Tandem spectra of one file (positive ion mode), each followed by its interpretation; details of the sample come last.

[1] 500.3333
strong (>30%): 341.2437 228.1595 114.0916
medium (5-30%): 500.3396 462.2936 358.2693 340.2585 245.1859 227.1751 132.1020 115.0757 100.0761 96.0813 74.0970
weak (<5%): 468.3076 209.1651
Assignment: Ion C25H46N3O7+, likely [M+H]+ of C25H45N3O7; structure open. Class: Fatty Acyls. Retention time: 5.5 min.
Chance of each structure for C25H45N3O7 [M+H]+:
  COC(=O)CCCCC(=O)NCCCCCC(=O)NCCCCCC(=O)NCCCCCC(=O)O (in silico) 0.13
  not listed 0.87
Annotated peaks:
  74.0970: C4H12N+
  96.0813: C6H10N+
  100.0761: C5H10NO+
  114.0916: C6H12NO+
  115.0757: C6H11O2+
  132.1020: C6H14NO2+
  209.1651: C12H21N2O+
  227.1751: C12H23N2O2+
  228.1595: C12H22NO3+
  245.1859: C12H25N2O3+
  341.2437: C18H33N2O4+
  468.3076: C24H42N3O6+
  500.3396: precursor

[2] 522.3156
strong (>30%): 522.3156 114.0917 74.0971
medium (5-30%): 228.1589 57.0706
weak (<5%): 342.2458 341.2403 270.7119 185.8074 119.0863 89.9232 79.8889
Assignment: Ion C25H45N3NaO7+, likely [M+Na]+ of C25H45N3O7; structure open. Another ion of the same compound would help confirm this. Retention time: 5.5 min.
Annotated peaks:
  57.0706: C4H9+
  74.0971: C4H12N+
  114.0917: C6H12NO+
  119.0863: C9H11+
  522.3156: precursor

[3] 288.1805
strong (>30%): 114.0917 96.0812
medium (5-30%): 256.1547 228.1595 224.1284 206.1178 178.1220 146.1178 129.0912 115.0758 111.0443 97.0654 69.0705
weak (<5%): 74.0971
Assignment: Ion C14H26NO5+, likely [M+H]+ of C14H25NO5; structure open. Class: Fatty Acyls. Retention time: 5.5 min.
Chance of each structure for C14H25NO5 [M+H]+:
  COC(=O)CCCCCNC(=O)CCCCCC(=O)O (in silico) 0.10
  COC(=O)CCCCCNC(=O)CCCCC(=O)OC (in silico) 0.05
  not listed 0.85
Annotated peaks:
  69.0705: C5H9+
  74.0971: C4H12N+
  96.0812: C6H10N+
  97.0654: C6H9O+
  111.0443: C6H7O2+
  114.0917: C6H12NO+
  115.0758: C6H11O2+
  129.0912: C7H13O2+
  146.1178: C7H16NO2+
  206.1178: C12H16NO2+
  224.1284: C12H18NO3+
  228.1595: C12H22NO3+
  256.1547: C13H22NO4+

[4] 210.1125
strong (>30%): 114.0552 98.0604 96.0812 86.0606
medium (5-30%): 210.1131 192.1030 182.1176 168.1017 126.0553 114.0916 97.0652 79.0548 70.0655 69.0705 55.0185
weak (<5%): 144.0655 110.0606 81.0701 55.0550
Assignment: Ion formula C11H16NO3+; adduct and structure open. Retention time: 5.5 min.
Annotated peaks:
  55.0185: C3H3O+
  55.0550: C4H7+
  69.0705: C5H9+
  70.0655: C4H8N+
  79.0548: C6H7+
  81.0701: C6H9+
  86.0606: C4H8NO+
  96.0812: C6H10N+
  97.0652: C6H9O+
  98.0604: C5H8NO+
  110.0606: C6H8NO+
  114.0552: C5H8NO2+
  114.0916: C6H12NO+
  126.0553: C6H8NO2+
  144.0655: C6H10NO3+
  168.1017: C9H14NO2+
  182.1176: C10H16NO2+
  192.1030: C11H14NO2+
  210.1131: precursor

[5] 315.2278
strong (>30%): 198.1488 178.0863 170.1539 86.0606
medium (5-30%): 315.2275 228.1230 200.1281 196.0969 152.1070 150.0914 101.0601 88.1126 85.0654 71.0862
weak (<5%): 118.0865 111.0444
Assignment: Ion C16H31N2O4+, likely [M+H]+ of C16H30N2O4; structure open. Class: Carboxylic acids and derivatives. Retention time: 5.6 min.
Annotated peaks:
  71.0862: C5H11+
  85.0654: C5H9O+
  86.0606: C4H8NO+
  88.1126: C5H14N+
  101.0601: C5H9O2+
  111.0444: C6H7O2+
  118.0865: C5H12NO2+
  150.0914: C9H12NO+
  152.1070: C9H14NO+
  170.1539: C10H20NO+
  198.1488: C11H20NO2+
  200.1281: C10H18NO3+
  228.1230: C11H18NO4+
  315.2275: precursor

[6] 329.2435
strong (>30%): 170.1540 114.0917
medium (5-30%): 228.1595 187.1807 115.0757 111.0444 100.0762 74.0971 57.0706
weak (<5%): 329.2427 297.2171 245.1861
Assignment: Ion C17H33N2O4+, likely [M+H]+ of C17H32N2O4; structure open. Retention time: 5.6 min.
Annotated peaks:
  57.0706: C4H9+
  74.0971: C4H12N+
  100.0762: C5H10NO+
  111.0444: C6H7O2+
  114.0917: C6H12NO+
  115.0757: C6H11O2+
  170.1540: C10H20NO+
  187.1807: C10H23N2O+
  228.1595: C12H22NO3+
  245.1861: C12H25N2O3+
  297.2171: C16H29N2O3+
  329.2427: precursor

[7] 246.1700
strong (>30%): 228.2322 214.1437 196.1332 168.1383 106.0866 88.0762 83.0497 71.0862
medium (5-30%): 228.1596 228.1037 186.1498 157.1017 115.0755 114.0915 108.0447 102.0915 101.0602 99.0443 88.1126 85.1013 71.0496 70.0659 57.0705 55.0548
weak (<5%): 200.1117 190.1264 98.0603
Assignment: Ion formula C12H24NO4+; adduct and structure open. Retention time: 5.6 min.
Annotated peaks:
  55.0548: C4H7+
  57.0705: C4H9+
  70.0659: C4H8N+
  71.0496: C4H7O+
  71.0862: C5H11+
  83.0497: C5H7O+
  85.1013: C6H13+
  88.0762: C4H10NO+
  88.1126: C5H14N+
  98.0603: C5H8NO+
  99.0443: C5H7O2+
  101.0602: C5H9O2+
  102.0915: C5H12NO+
  106.0866: C4H12NO2+
  108.0447: C6H6NO+
  114.0915: C6H12NO+
  115.0755: C6H11O2+
  157.1017: C12H13+
  168.1383: C10H18NO+
  186.1498: C10H20NO2+
  196.1332: C11H18NO2+
  214.1437: C11H20NO3+
  228.1596: C12H22NO3+

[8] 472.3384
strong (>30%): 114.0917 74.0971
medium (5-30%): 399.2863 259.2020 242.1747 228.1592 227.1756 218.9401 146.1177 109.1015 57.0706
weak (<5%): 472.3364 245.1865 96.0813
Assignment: Ion C24H46N3O6+, likely [M+H]+ of C24H45N3O6; structure open. Retention time: 5.6 min.
Annotated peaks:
  57.0706: C4H9+
  74.0971: C4H12N+
  96.0813: C6H10N+
  109.1015: C8H13+
  114.0917: C6H12NO+
  146.1177: C7H16NO2+
  227.1756: C12H23N2O2+
  228.1592: C12H22NO3+
  245.1865: C12H25N2O3+
  259.2020: C13H27N2O3+
  399.2863: C21H39N2O5+
  472.3364: precursor

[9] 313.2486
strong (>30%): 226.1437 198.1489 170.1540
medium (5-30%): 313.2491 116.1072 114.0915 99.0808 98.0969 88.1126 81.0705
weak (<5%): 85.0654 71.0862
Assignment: Ion formula C17H33N2O3+; adduct and structure open. Retention time: 5.6 min.
Annotated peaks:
  71.0862: C5H11+
  81.0705: C6H9+
  85.0654: C5H9O+
  88.1126: C5H14N+
  98.0969: C6H12N+
  99.0808: C6H11O+
  114.0915: C6H12NO+
  116.1072: C6H14NO+
  170.1540: C10H20NO+
  198.1489: C11H20NO2+
  226.1437: C12H20NO3+
  313.2491: precursor

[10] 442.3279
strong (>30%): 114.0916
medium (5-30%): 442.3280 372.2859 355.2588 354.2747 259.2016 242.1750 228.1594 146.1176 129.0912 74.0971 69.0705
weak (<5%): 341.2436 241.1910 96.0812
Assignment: Ion formula C23H44N3O5+; adduct and structure open. Class: Fatty Acyls. Retention time: 5.7 min.
Annotated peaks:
  69.0705: C5H9+
  74.0971: C4H12N+
  96.0812: C6H10N+
  114.0916: C6H12NO+
  129.0912: C7H13O2+
  146.1176: C7H16NO2+
  228.1594: C12H22NO3+
  241.1910: C13H25N2O2+
  242.1750: C13H24NO3+
  259.2016: C13H27N2O3+
  341.2436: C18H33N2O4+
  372.2859: C19H38N3O4+
  442.3280: precursor

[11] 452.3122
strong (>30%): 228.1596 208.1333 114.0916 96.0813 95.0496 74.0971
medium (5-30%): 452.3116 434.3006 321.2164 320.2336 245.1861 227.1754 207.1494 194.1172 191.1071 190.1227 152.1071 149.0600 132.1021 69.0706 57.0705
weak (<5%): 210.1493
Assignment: Ion C24H42N3O5+, likely [M+H]+ of C24H41N3O5; structure open. Retention time: 5.7 min.
Annotated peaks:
  57.0705: C4H9+
  69.0706: C5H9+
  74.0971: C4H12N+
  95.0496: C6H7O+
  96.0813: C6H10N+
  114.0916: C6H12NO+
  132.1021: C6H14NO2+
  149.0600: C9H9O2+
  152.1071: C9H14NO+
  190.1227: C12H16NO+
  191.1071: C12H15O2+
  194.1172: C11H16NO2+
  207.1494: C12H19N2O+
  208.1333: C12H18NO2+
  210.1493: C12H20NO2+
  227.1754: C12H23N2O2+
  228.1596: C12H22NO3+
  245.1861: C12H25N2O3+
  320.2336: C18H30N3O2+
  452.3116: precursor

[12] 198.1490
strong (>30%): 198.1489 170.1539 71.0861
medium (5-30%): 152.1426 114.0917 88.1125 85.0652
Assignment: Ion formula C11H20NO2+; adduct and structure open. May be an in-source fragment of scan 9. Retention time: 5.7 min.
Annotated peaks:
  71.0861: C5H11+
  85.0652: C5H9O+
  88.1125: C5H14N+
  114.0917: C6H12NO+
  170.1539: C10H20NO+
  198.1489: precursor

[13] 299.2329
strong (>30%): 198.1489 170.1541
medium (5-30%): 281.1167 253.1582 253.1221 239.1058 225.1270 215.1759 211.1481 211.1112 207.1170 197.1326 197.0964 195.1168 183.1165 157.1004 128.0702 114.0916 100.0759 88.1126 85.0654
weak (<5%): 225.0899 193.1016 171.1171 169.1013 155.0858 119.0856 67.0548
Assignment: Ion formula C16H31N2O3+; adduct and structure open. Retention time: 5.7 min.
Annotated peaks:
  67.0548: C5H7+
  85.0654: C5H9O+
  88.1126: C5H14N+
  100.0759: C5H10NO+
  114.0916: C6H12NO+
  119.0856: C9H11+
  128.0702: C6H10NO2+
  155.0858: C12H11+
  170.1541: C10H20NO+
  171.1171: C13H15+
  198.1489: C11H20NO2+
  215.1759: C11H23N2O2+

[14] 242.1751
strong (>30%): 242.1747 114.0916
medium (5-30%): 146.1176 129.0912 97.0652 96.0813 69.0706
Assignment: Ion formula C13H24NO3+; adduct and structure open. Retention time: 5.7 min.
Annotated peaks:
  69.0706: C5H9+
  96.0813: C6H10N+
  97.0652: C6H9O+
  114.0916: C6H12NO+
  129.0912: C7H13O2+
  146.1176: C7H16NO2+
  242.1747: precursor

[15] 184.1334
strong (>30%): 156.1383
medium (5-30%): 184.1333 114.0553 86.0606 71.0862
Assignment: Ion formula C10H18NO2+; adduct and structure open. Retention time: 5.8 min.
Annotated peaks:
  71.0862: C5H11+
  86.0606: C4H8NO+
  114.0553: C5H8NO2+
  156.1383: C9H18NO+
  184.1333: precursor

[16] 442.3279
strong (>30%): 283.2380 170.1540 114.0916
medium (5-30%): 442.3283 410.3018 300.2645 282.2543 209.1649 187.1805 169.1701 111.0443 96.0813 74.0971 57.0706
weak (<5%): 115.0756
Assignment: Ion formula C23H44N3O5+; adduct and structure open. Class: Fatty Acyls. Retention time: 5.9 min.
Annotated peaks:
  57.0706: C4H9+
  74.0971: C4H12N+
  96.0813: C6H10N+
  111.0443: C6H7O2+
  114.0916: C6H12NO+
  115.0756: C6H11O2+
  169.1701: C10H21N2+
  170.1540: C10H20NO+
  187.1805: C10H23N2O+
  209.1649: C12H21N2O+
  282.2543: C16H32N3O+
  283.2380: C16H31N2O2+
  300.2645: C16H34N3O2+
  410.3018: C22H40N3O4+
  442.3283: precursor

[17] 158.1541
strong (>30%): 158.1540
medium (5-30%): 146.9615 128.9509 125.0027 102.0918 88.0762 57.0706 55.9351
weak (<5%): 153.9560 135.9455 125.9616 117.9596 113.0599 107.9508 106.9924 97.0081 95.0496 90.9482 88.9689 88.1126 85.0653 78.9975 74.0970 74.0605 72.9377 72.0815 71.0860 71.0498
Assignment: Ion C9H20NO+, likely [M+H]+ of C9H19NO; structure open. Retention time: 5.9 min.
Chance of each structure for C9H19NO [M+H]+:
  Nonanamide, CCCCCCCCC(N)=O 0.41
  not listed 0.59
Annotated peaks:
  57.0706: C4H9+
  71.0498: C4H7O+
  71.0860: C5H11+
  72.0815: C4H10N+
  74.0605: C3H8NO+
  74.0970: C4H12N+
  85.0653: C5H9O+
  88.0762: C4H10NO+
  88.1126: C5H14N+
  102.0918: C5H12NO+
  158.1540: precursor

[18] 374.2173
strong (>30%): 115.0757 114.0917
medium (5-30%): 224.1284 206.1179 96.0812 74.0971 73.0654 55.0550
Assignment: Ion C18H32NO7+, likely [M+H]+ of C18H31NO7; structure open. Retention time: 6.0 min.
Annotated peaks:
  55.0550: C4H7+
  73.0654: C4H9O+
  74.0971: C4H12N+
  96.0812: C6H10N+
  114.0917: C6H12NO+
  115.0757: C6H11O2+
  224.1284: C12H18NO3+

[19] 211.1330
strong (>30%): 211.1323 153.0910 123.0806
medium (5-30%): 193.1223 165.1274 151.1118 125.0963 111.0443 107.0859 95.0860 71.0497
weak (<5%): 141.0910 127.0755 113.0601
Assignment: Ion formula C12H19O3+; adduct and structure open. Retention time: 6.0 min.
Annotated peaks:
  71.0497: C4H7O+
  95.0860: C7H11+
  107.0859: C8H11+
  111.0443: C6H7O2+
  113.0601: C6H9O2+
  123.0806: C8H11O+
  125.0963: C8H13O+
  127.0755: C7H11O2+
  141.0910: C8H13O2+
  151.1118: C10H15O+
  153.0910: C9H13O2+
  165.1274: C11H17O+
  193.1223: C12H17O2+
  211.1323: precursor

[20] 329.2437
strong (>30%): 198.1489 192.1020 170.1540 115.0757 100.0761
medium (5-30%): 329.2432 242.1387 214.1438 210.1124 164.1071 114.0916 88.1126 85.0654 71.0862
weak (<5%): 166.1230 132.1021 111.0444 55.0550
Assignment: Ion formula C17H33N2O4+; adduct and structure open. Retention time: 6.1 min.
Annotated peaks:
  55.0550: C4H7+
  71.0862: C5H11+
  85.0654: C5H9O+
  88.1126: C5H14N+
  100.0761: C5H10NO+
  111.0444: C6H7O2+
  114.0916: C6H12NO+
  115.0757: C6H11O2+
  132.1021: C6H14NO2+
  164.1071: C10H14NO+
  166.1230: C10H16NO+
  170.1540: C10H20NO+
  198.1489: C11H20NO2+
  214.1438: C11H20NO3+
  242.1387: C12H20NO4+
  329.2432: precursor

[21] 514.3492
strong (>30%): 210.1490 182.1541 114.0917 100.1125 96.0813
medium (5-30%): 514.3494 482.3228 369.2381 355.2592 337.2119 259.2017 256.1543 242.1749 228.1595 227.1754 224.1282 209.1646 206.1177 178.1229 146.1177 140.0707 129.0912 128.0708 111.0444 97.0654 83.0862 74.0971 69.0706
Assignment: Ion C26H48N3O7+, likely [M+H]+ of C26H47N3O7; structure open. Retention time: 6.1 min.
Chance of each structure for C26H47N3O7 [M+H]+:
  COC(=O)CCCCCNC(=O)CCCCCNC(=O)CCCCCNC(=O)CCCCC(=O)OC 0.46
  not listed 0.54
Annotated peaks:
  69.0706: C5H9+
  74.0971: C4H12N+
  83.0862: C6H11+
  96.0813: C6H10N+
  97.0654: C6H9O+
  100.1125: C6H14N+
  111.0444: C6H7O2+
  114.0917: C6H12NO+
  128.0708: C6H10NO2+
  129.0912: C7H13O2+
  140.0707: C7H10NO2+
  146.1177: C7H16NO2+
  178.1229: C11H16NO+
  182.1541: C11H20NO+
  206.1177: C12H16NO2+
  209.1646: C12H21N2O+
  210.1490: C12H20NO2+
  224.1282: C12H18NO3+
  227.1754: C12H23N2O2+
  228.1595: C12H22NO3+
  242.1749: C13H24NO3+
  256.1543: C13H22NO4+
  259.2017: C13H27N2O3+
  337.2119: C18H29N2O4+
  355.2592: C19H35N2O4+
  369.2381: C19H33N2O5+
  482.3228: C25H44N3O6+
  514.3494: precursor

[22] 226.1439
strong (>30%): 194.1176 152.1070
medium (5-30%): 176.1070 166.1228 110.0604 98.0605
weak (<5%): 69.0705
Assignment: Ion C12H20NO3+, likely [M+H]+ of C12H19NO3; structure open. Retention time: 6.1 min.
Annotated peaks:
  69.0705: C5H9+
  98.0605: C5H8NO+
  110.0604: C6H8NO+
  152.1070: C9H14NO+
  166.1228: C10H16NO+
  176.1070: C11H14NO+
  194.1176: C11H16NO2+

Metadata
Source given for the study: environmental samples
Acquired on: Q Exactive
Study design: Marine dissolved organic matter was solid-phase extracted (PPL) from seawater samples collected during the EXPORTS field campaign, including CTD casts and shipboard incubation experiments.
Method: LC-MS/MS positive mode, Q Exactive
Setting: shipboard incubation experiment
Material: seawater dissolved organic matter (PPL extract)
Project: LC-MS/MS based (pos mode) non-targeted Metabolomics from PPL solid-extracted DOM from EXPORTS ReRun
